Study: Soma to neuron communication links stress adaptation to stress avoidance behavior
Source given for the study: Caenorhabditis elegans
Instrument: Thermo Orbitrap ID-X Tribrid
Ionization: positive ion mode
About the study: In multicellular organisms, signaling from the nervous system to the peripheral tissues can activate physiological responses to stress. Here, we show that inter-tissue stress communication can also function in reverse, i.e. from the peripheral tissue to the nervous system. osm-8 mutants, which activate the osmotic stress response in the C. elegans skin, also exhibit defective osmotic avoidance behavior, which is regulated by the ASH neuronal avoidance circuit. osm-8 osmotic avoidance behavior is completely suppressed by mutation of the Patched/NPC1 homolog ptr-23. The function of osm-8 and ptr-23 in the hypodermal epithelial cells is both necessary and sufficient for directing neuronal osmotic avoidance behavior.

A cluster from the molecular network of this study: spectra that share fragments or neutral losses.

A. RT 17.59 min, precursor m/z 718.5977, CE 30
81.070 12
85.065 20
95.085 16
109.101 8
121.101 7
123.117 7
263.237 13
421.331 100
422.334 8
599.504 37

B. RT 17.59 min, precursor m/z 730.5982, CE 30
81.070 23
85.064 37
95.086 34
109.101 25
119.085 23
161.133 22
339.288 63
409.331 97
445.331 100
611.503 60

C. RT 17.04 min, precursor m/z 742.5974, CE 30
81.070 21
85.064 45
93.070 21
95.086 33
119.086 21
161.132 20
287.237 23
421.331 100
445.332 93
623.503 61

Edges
C - B: 11.999 (+C)
C - A: 24.000 (+C2)

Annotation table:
C: Fragment formulas: 623.503 C41H67O4+, 421.331 C26H45O4+, 85.064 C5H9O+. Best ion formula, uncertain: C46H80NO6+.
B: Fragments: 445.331 C28H45O4+, 409.331 C25H45O4+, 339.288 C21H39O3+. Best ion formula, uncertain: C45H80NO6+.
A: C44H80NO6+; most likely C44H76O6 as [M+NH4]+. No structure assigned. Class: Glycerolipids.
